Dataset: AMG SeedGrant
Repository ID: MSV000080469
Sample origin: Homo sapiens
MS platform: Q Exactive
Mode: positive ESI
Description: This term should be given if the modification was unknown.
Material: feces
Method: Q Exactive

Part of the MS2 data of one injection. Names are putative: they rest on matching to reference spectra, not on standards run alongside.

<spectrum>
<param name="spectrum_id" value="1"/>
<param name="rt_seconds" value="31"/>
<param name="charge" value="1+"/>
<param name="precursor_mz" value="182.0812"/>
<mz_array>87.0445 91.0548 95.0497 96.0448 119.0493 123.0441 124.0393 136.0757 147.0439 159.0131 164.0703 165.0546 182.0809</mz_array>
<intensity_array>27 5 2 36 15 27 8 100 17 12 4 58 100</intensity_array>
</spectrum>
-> Tentative: Tyrosine (C9H11NO3, [M+H]+), C(=O)(O)C(N)Cc1ccc(O)cc1, or a close isomer.
Assigned peaks: m/z 91.0548 C7H7+ (C2H5NO3 lost); m/z 95.0497 C6H7O+ (C3H5NO2 lost); m/z 119.0493 C8H7O+ (CH5NO2 lost); m/z 123.0441 C7H7O2+ (C2H5NO lost); m/z 136.0757 C8H10NO+ (CH2O2 lost); m/z 147.0439 C9H7O2+ (H2O + NH3 lost); m/z 165.0546 C9H9O3+ (NH3 lost); m/z 182.0809 C9H12NO3+ precursor

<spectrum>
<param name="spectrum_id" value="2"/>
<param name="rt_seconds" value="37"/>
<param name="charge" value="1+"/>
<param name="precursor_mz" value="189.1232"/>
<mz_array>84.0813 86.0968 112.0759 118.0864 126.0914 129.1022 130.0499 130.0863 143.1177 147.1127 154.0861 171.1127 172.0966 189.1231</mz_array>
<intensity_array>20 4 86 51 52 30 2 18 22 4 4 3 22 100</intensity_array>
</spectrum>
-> Formula only (level 4): C8H16N2O3, [M+H]+.
Assigned peaks: m/z 84.0813 C5H10N+ (C3H7NO3 lost); m/z 86.0968 C5H12N+ (C3H5NO3 lost); m/z 112.0759 C6H10NO+ (C2H7NO2 lost); m/z 118.0864 C5H12NO2+ (C3H5NO lost); m/z 126.0914 C7H12NO+ (CH5NO2 lost); m/z 129.1022 C6H13N2O+ (C2H4O2 lost); m/z 130.0863 C6H12NO2+ (C2H5NO lost); m/z 143.1177 C7H15N2O+ (CH2O2 lost); m/z 147.1127 C6H15N2O2+ (C2H2O lost); m/z 154.0861 C8H12NO2+ (H2O + NH3 lost); m/z 172.0966 C8H14NO3+ (NH3 lost); m/z 189.1231 C8H17N2O3+ precursor

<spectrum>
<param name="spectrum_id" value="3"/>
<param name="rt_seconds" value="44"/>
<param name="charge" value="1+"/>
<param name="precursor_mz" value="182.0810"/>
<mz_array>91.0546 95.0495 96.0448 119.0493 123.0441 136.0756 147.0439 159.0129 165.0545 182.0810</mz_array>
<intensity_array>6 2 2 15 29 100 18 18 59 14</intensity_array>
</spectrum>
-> Neutral formula C9H11NO3 ([M+H]+); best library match Tyrosine, SMILES NC(Cc1ccc(O)cc1)C(=O)O.
Assigned peaks: m/z 91.0546 C7H7+ (C2H5NO3 lost); m/z 95.0495 C6H7O+ (C3H5NO2 lost); m/z 119.0493 C8H7O+ (CH5NO2 lost); m/z 123.0441 C7H7O2+ (C2H5NO lost); m/z 136.0756 C8H10NO+ (CH2O2 lost); m/z 147.0439 C9H7O2+ (H2O + NH3 lost); m/z 165.0545 C9H9O3+ (NH3 lost); m/z 182.0810 C9H12NO3+ precursor

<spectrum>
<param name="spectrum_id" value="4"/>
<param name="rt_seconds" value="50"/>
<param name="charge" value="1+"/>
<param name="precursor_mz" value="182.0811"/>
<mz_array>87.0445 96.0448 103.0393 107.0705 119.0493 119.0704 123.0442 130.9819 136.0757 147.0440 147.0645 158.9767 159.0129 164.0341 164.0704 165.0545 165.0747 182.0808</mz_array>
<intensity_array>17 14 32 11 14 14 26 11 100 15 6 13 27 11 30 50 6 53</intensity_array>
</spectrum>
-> Formula C9H11NO3, ion [M+H]+. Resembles Tyrosine (c1cc(O)ccc1CC(N)C(=O)O) but not peak for peak; possibly an isomer.
Assigned peaks: m/z 119.0493 C8H7O+ (CH5NO2 lost); m/z 123.0442 C7H7O2+ (C2H5NO lost); m/z 136.0757 C8H10NO+ (CH2O2 lost); m/z 147.0440 C9H7O2+ (H2O + NH3 lost); m/z 165.0545 C9H9O3+ (NH3 lost); m/z 182.0808 C9H12NO3+ precursor

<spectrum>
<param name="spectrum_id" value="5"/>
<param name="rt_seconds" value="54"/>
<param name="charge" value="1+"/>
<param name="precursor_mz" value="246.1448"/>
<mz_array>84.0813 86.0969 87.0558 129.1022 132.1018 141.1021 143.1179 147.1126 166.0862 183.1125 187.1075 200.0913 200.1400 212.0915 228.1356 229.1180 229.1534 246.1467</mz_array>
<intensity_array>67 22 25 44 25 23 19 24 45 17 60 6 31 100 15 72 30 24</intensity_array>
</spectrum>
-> Tentative: Asparaginyl-Isoleucine (C10H19N3O4, [M+H]+), CCC(C)C(NC(=O)C(N)CC(N)=O)C(=O)O, or a close isomer.
Assigned peaks: m/z 86.0969 C5H12N+ (C5H8N2O4 lost); m/z 87.0558 C3H7N2O+ (C7H13NO3 lost); m/z 132.1018 C6H14NO2+ (C4H6N2O2 lost); m/z 141.1021 C7H13N2O+ (C3H7NO3 lost); m/z 143.1179 C7H15N2O+ (C3H5NO3 lost); m/z 166.0862 C9H12NO2+ (CH8N2O2 lost); m/z 183.1125 C9H15N2O2+ (CH5NO2 lost); m/z 187.1075 C8H15N2O3+ (C2H5NO lost); m/z 200.1400 C9H18N3O2+ (CH2O2 lost); m/z 229.1180 C10H17N2O4+ (NH3 lost); m/z 246.1467 C10H20N3O4+ precursor

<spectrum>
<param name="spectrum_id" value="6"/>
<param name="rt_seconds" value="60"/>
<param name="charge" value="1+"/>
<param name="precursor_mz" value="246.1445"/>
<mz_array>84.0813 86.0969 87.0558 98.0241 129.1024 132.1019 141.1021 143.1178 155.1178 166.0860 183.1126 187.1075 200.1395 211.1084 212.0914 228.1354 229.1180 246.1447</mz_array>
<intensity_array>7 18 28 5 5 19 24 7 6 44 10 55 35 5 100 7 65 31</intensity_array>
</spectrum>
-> C10H19N3O4, [M+H]+: Asparaginyl-Isoleucine or an isomer (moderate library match). CCC(C)C(NC(=O)C(N)CC(N)=O)C(=O)O.
Assigned peaks: m/z 86.0969 C5H12N+ (C5H8N2O4 lost); m/z 87.0558 C3H7N2O+ (C7H13NO3 lost); m/z 132.1019 C6H14NO2+ (C4H6N2O2 lost); m/z 141.1021 C7H13N2O+ (C3H7NO3 lost); m/z 143.1178 C7H15N2O+ (C3H5NO3 lost); m/z 155.1178 C8H15N2O+ (C2H5NO3 lost); m/z 166.0860 C9H12NO2+ (CH8N2O2 lost); m/z 183.1126 C9H15N2O2+ (CH5NO2 lost); m/z 187.1075 C8H15N2O3+ (C2H5NO lost); m/z 200.1395 C9H18N3O2+ (CH2O2 lost); m/z 211.1084 C10H15N2O3+ (H2O + NH3 lost); m/z 228.1354 C10H18N3O3+ (H2O lost); m/z 229.1180 C10H17N2O4+ (NH3 lost); m/z 246.1447 C10H20N3O4+ precursor

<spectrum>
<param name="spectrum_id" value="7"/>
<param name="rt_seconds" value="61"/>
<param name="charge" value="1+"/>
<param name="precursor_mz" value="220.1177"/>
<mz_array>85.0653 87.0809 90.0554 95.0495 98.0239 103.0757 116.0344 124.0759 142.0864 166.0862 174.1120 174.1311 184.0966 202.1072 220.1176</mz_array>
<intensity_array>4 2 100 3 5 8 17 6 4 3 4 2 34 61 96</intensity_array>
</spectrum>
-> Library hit: pantothenic acid; C9H17NO5; [M+H]+; CC(C)(CO)C(O)C(=O)NCCC(=O)O.
Assigned peaks: m/z 85.0653 C5H9O+ (C4H9NO4 lost); m/z 87.0809 C5H11O+ (C4H7NO4 lost); m/z 90.0554 C3H8NO2+ (C6H10O3 lost); m/z 95.0495 C6H7O+ (C3H11NO4 lost); m/z 98.0239 C4H4NO2+ (C5H14O3 lost); m/z 103.0757 C5H11O2+ (*C(O)C(C)(C)CO); m/z 116.0344 C4H6NO3+ (*C(=O)NCCC(=O)O); m/z 124.0759 C7H10NO+ (C2H8O4 lost); m/z 142.0864 C7H12NO2+ (C2H6O3 lost); m/z 166.0862 C9H12NO2+ (3 H2O lost); m/z 174.1120 C8H16NO3+ (CH2O2 lost); m/z 184.0966 C9H14NO3+ (2 H2O lost); m/z 202.1072 C9H16NO4+ (H2O lost); m/z 220.1176 C9H18NO5+ precursor

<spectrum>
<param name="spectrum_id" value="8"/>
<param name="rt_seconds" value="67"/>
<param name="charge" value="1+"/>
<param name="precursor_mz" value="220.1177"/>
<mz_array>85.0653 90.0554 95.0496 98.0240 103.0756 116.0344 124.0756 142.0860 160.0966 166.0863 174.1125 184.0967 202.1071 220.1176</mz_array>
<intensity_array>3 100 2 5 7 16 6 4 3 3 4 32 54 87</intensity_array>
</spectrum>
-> pantothenic acid, C9H17NO5, [M+H]+, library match (level 2). SMILES CC(C)(CO)C(O)C(=O)NCCC(=O)O.
Assigned peaks: m/z 85.0653 C5H9O+ (C4H9NO4 lost); m/z 90.0554 C3H8NO2+ (C6H10O3 lost); m/z 95.0496 C6H7O+ (C3H11NO4 lost); m/z 98.0240 C4H4NO2+ (C5H14O3 lost); m/z 103.0756 C5H11O2+ (*C(O)C(C)(C)CO); m/z 116.0344 C4H6NO3+ (*C(=O)NCCC(=O)O); m/z 124.0756 C7H10NO+ (C2H8O4 lost); m/z 142.0860 C7H12NO2+ (C2H6O3 lost); m/z 160.0966 C7H14NO3+ (*CNC(=O)C(O)C(C)(C)CO); m/z 166.0863 C9H12NO2+ (3 H2O lost); m/z 174.1125 C8H16NO3+ (CH2O2 lost); m/z 184.0967 C9H14NO3+ (2 H2O lost); m/z 202.1071 C9H16NO4+ (H2O lost); m/z 220.1176 C9H18NO5+ precursor
